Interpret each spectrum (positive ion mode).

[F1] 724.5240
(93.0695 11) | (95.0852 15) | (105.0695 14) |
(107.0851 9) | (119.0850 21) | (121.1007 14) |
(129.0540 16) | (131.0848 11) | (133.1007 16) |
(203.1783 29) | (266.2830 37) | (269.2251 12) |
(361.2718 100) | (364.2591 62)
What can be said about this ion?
Peaks explained: 364.2591 C18H39NO4P+, 361.2718 C23H37O3+, 266.2830 C18H36N+. Composition C41H75NO7P+; not identified further. Likely class: Glycerophospholipids. Confidence 1.00. tR 2573 s.

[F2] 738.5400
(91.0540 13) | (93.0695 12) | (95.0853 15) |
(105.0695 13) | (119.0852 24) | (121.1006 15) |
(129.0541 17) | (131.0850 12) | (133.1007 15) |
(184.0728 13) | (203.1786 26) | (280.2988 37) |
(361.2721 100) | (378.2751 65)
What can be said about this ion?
Composition C42H77NO7P+; not identified further. Likely class: Glycerophospholipids. Confidence 1.00. tR 2805 s.

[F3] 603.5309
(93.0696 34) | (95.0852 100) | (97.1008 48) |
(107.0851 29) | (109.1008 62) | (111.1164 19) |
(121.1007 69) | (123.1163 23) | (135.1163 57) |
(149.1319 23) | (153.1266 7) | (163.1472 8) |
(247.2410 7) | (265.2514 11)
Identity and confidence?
Fragment formulas: 121.1007 C9H13+, 95.0852 C7H11+. Likely formula C39H72O5 ([M+H-H2O]+, ion C39H71O4+). Likely class: Glycerolipids. Confidence 0.96. tR 2755 s.

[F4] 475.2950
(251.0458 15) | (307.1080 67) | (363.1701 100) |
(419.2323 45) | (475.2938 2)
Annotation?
Likely formula C28H43O4P ([M+H]+, ion C28H44O4P+). Likely class: Organic phosphoric acids and derivatives. Confidence 0.99. tR 2774 s.
Structure candidates for C28H43O4P [M+H]+, most likely first: 0.36 bis(2,4-ditert-butylphenyl) hydrogen phosphate, CC(C)(C)c1ccc(OP(=O)(O)Oc2ccc(C(C)(C)C)cc2C(C)(C)C)c(C(C)(C)C)c1; 0.64 other

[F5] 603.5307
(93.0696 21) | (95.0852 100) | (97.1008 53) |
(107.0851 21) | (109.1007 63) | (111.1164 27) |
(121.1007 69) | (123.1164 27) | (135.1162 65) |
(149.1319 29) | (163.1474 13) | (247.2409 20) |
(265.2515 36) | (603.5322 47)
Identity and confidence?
Fragment formulas: 121.1007 C9H13+, 95.0852 C7H11+. Likely formula C39H72O5 ([M+H-H2O]+, ion C39H71O4+). Likely class: Glycerolipids. Confidence 0.96. tR 2692 s.

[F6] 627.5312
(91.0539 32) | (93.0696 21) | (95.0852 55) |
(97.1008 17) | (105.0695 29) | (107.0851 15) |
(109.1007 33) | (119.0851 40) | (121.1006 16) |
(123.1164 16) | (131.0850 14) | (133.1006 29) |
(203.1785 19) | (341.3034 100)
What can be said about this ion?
Likely formula C41H72O5 ([M+H-H2O]+, ion C41H71O4+). Likely class: Glycerolipids. Confidence 0.95. tR 2716 s.

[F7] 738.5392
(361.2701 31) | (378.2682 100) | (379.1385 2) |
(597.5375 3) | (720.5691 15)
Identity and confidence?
Composition C42H77NO7P+; not identified further. Likely class: Glycerophospholipids. Confidence 0.94. tR 2745 s.

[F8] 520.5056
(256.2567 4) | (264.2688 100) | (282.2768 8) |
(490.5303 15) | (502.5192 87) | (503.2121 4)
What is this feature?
Main product ions: 282.2768 C18H36NO+, 264.2688 C18H34N+. Head-group and chain ions give ceramide: Cer 18:1;O2/16:0, C34H67NO3, [M+H-H2O]+. tR 2635 s.

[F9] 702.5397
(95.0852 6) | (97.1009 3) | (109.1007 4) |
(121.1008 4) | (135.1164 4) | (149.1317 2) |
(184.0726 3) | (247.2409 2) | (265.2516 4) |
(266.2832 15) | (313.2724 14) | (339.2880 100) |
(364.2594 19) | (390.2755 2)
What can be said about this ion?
Likely formula C39H76NO7P ([M+H]+, ion C39H77NO7P+). Likely class: Glycerophospholipids. Confidence 0.98. tR 2871 s.

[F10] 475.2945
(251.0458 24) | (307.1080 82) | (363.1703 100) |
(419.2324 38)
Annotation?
Likely formula C28H43O4P ([M+H]+, ion C28H44O4P+). Likely class: Organic phosphoric acids and derivatives. Confidence 0.99. tR 2704 s.
Structure candidates for C28H43O4P [M+H]+, most likely first: 0.36 bis(2,4-ditert-butylphenyl) hydrogen phosphate, CC(C)(C)c1ccc(OP(=O)(O)Oc2ccc(C(C)(C)C)cc2C(C)(C)C)c(C(C)(C)C)c1; 0.64 other

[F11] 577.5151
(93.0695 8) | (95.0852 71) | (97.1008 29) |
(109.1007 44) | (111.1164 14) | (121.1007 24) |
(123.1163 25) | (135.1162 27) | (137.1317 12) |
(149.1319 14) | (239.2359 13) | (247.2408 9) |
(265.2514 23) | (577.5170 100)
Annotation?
Peaks explained: 135.1162 C10H15+, 123.1163 C9H15+, 121.1007 C9H13+, 109.1007 C8H13+, 97.1008 C7H13+, 95.0852 C7H11+. Composition C37H69O4+; not identified further. Likely class: Glycerolipids. Confidence 1.00. tR 2673 s.

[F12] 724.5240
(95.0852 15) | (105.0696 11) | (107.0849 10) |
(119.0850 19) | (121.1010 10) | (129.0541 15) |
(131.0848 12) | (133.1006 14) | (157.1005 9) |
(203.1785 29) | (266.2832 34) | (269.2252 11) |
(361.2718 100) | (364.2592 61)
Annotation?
Composition C41H75NO7P+; not identified further. Likely class: Glycerophospholipids. Confidence 1.00. tR 2638 s.

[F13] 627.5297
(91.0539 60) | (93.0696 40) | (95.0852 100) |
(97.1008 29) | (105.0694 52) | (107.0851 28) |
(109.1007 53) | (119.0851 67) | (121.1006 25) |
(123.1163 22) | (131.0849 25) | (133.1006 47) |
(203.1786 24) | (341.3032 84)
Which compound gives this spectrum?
Likely formula C41H72O5 ([M+H-H2O]+, ion C41H71O4+). Likely class: Glycerolipids. Confidence 0.95. tR 2880 s.

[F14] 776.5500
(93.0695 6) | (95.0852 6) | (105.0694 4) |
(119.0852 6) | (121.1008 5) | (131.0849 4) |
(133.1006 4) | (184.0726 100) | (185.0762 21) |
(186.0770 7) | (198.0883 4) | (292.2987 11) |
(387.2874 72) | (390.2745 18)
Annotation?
Assigned ions: 387.2874 C25H39O3+, 184.0726 C5H15NO4P+. Composition C45H79NO7P+; not identified further. Likely class: Glycerophospholipids. Confidence 1.00. tR 2655 s.

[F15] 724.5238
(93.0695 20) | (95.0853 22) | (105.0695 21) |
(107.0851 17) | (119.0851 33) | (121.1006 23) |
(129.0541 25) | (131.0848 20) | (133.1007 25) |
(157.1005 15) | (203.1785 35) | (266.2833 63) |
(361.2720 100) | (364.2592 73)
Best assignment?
Composition C41H75NO7P+; not identified further. Likely class: Glycerophospholipids. Confidence 1.00. tR 2828 s.

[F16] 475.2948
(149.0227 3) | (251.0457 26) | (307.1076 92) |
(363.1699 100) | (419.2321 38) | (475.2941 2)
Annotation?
Peaks explained: 419.2321 C24H36O4P+, 363.1699 C20H28O4P+, 307.1076 C16H20O4P+, 251.0457 C12H12O4P+. Likely formula C28H43O4P ([M+H]+, ion C28H44O4P+). Likely class: Organic phosphoric acids and derivatives. Confidence 0.99. tR 2501 s.
Structure candidates for C28H43O4P [M+H]+, most likely first: 0.36 bis(2,4-ditert-butylphenyl) hydrogen phosphate, CC(C)(C)c1ccc(OP(=O)(O)Oc2ccc(C(C)(C)C)cc2C(C)(C)C)c(C(C)(C)C)c1; 0.64 other

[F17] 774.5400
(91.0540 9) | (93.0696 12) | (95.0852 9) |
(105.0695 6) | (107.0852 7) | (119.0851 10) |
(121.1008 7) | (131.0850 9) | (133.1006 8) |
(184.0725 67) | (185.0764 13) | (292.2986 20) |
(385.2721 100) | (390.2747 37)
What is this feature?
Composition C45H77NO7P+; not identified further. Likely class: Glycerophospholipids. Confidence 1.00. tR 2488 s.

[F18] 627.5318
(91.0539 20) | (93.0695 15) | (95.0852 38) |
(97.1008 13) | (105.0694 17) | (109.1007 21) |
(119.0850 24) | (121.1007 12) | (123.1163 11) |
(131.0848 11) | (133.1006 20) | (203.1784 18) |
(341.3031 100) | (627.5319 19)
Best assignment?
Likely formula C41H72O5 ([M+H-H2O]+, ion C41H71O4+). Likely class: Glycerolipids. Confidence 0.95. tR 2775 s.

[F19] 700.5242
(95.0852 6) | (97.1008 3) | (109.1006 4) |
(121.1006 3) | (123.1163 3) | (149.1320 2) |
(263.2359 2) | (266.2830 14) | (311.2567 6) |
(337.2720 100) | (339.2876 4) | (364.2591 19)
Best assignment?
Fragments: 364.2591 C18H39NO4P+, 337.2720 C21H37O3+, 266.2830 C18H36N+, 109.1006 C8H13+, 97.1008 C7H13+, 95.0852 C7H11+. Lipid PE O-34:3 (C39H74NO7P, [M+H]+), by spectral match. (ether phosphatidylethanolamine). tR 2610 s.

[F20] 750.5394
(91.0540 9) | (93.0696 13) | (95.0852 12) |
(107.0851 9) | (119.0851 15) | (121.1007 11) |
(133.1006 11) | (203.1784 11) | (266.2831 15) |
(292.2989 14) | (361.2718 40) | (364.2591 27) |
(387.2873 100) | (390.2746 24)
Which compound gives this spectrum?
Peaks explained: 390.2746 C20H41NO4P+, 387.2873 C25H39O3+, 364.2591 C18H39NO4P+, 361.2718 C23H37O3+. Composition C43H77NO7P+; not identified further. Likely class: Glycerophospholipids. Confidence 1.00. tR 2588 s.

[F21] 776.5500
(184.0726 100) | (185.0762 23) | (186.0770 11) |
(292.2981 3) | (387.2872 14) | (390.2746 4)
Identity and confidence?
Fragments: 390.2746 C20H41NO4P+, 387.2872 C25H39O3+, 184.0726 C5H15NO4P+. Composition C45H79NO7P+; not identified further. Likely class: Glycerophospholipids. Confidence 0.92. tR 2722 s.

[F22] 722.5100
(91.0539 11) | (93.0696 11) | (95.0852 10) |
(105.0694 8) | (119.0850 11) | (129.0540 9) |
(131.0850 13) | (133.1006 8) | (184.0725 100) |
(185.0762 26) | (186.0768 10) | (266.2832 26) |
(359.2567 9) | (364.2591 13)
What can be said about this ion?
Peaks explained: 364.2591 C18H39NO4P+, 266.2832 C18H36N+, 184.0725 C5H15NO4P+, 131.0850 C10H11+, 119.0850 C9H11+, 91.0539 C7H7+. Composition C41H73NO7P+; not identified further. Likely class: Glycerophospholipids. Confidence 0.99. tR 2382 s.

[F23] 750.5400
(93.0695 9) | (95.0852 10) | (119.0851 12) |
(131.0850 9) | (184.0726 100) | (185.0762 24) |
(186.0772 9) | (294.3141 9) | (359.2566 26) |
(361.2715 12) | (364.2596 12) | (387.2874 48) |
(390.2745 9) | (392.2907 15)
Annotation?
Composition C43H77NO7P+; not identified further. Likely class: Glycerophospholipids. Confidence 0.95. tR 2780 s.

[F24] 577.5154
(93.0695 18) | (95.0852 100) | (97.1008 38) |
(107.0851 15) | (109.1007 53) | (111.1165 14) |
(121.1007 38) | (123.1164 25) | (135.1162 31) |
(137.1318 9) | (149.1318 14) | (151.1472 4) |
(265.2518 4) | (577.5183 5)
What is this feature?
Composition C37H69O4+; not identified further. Likely class: Glycerolipids. Confidence 1.00. tR 2734 s.

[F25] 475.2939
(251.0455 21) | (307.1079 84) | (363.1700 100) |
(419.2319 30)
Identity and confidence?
Assigned ions: 419.2319 C24H36O4P+, 363.1700 C20H28O4P+, 307.1079 C16H20O4P+, 251.0455 C12H12O4P+. Likely formula C28H43O4P ([M+H]+, ion C28H44O4P+). Likely class: Organic phosphoric acids and derivatives. Confidence 0.99. tR 2374 s.
Structure candidates for C28H43O4P [M+H]+, most likely first: 0.36 bis(2,4-ditert-butylphenyl) hydrogen phosphate, CC(C)(C)c1ccc(OP(=O)(O)Oc2ccc(C(C)(C)C)cc2C(C)(C)C)c(C(C)(C)C)c1; 0.64 other

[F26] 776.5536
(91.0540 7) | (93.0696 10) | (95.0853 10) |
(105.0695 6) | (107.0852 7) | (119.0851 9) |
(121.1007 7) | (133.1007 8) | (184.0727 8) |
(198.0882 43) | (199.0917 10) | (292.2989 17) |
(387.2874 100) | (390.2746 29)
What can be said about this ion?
Composition C45H79NO7P+; not identified further. Likely class: Glycerophospholipids. Confidence 1.00. tR 2591 s.

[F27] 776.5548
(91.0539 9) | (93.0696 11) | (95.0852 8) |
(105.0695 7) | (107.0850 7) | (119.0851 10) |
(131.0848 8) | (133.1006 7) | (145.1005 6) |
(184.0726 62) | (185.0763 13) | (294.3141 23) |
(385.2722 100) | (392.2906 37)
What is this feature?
Peaks explained: 392.2906 C20H43NO4P+, 385.2722 C25H37O3+, 294.3141 C20H40N+, 184.0726 C5H15NO4P+, 119.0851 C9H11+, 93.0696 C7H9+. Composition C45H79NO7P+; not identified further. Likely class: Glycerophospholipids. Confidence 1.00. tR 2907 s.

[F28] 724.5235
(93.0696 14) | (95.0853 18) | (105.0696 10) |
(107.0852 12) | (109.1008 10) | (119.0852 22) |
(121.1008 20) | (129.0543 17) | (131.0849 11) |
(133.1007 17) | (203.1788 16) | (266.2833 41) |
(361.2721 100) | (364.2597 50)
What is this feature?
Composition C41H75NO7P+; not identified further. Likely class: Glycerophospholipids. Confidence 1.00. tR 2516 s.

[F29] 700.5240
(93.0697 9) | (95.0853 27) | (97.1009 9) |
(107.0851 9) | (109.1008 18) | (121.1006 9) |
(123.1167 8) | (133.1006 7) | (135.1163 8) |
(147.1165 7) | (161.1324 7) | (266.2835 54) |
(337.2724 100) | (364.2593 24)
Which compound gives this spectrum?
Main product ions: 337.2724 C21H37O3+, 266.2835 C18H36N+. [M+H]+ of PE O-34:3, C39H74NO7P; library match, given at the level the spectrum supports. Compound class: ether phosphatidylethanolamine. tR 2673 s.

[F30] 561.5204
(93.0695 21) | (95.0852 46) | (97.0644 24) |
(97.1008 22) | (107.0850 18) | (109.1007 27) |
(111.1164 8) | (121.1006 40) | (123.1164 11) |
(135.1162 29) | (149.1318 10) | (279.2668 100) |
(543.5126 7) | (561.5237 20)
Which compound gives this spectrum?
Tentative composition C37H69O3+. Confidence 0.87. tR 2905 s.

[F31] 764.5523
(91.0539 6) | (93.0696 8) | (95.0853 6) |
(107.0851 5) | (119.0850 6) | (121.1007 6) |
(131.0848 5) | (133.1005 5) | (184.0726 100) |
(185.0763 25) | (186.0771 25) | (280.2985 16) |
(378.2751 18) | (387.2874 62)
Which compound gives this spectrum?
Fragment formulas: 387.2874 C25H39O3+, 378.2751 C19H41NO4P+, 280.2985 C19H38N+, 184.0726 C5H15NO4P+. ether phosphatidylcholine; PC O-36:6; C44H78NO7P; [M+H]+. tR 2783 s.

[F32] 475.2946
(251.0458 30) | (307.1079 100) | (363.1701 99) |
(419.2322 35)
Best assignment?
Assigned ions: 363.1701 C20H28O4P+, 307.1079 C16H20O4P+. Likely formula C28H43O4P ([M+H]+, ion C28H44O4P+). Likely class: Organic phosphoric acids and derivatives. Confidence 0.99. tR 2436 s.
Structure candidates for C28H43O4P [M+H]+, most likely first: 0.36 bis(2,4-ditert-butylphenyl) hydrogen phosphate, CC(C)(C)c1ccc(OP(=O)(O)Oc2ccc(C(C)(C)C)cc2C(C)(C)C)c(C(C)(C)C)c1; 0.64 other

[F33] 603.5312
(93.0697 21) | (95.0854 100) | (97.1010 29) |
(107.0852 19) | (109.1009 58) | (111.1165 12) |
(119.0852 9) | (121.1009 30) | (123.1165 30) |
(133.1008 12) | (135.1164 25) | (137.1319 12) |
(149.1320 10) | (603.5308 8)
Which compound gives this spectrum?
Likely formula C39H72O5 ([M+H-H2O]+, ion C39H71O4+). Likely class: Glycerolipids. Confidence 0.92. tR 2815 s.

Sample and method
Species: Homo sapiens
Mass spectrometer: LTQ Orbitrap Velos
Preparation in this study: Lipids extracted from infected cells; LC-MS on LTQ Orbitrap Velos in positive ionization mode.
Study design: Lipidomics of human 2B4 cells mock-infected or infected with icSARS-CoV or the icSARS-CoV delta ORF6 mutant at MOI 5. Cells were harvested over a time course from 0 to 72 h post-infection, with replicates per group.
Treatment: mock infection
Strain: 2B4
Method: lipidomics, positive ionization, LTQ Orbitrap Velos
Dose: MOI 5
Material: cells
Time: 24 h post-infection
Data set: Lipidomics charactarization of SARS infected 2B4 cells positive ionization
Keywords: proteomics
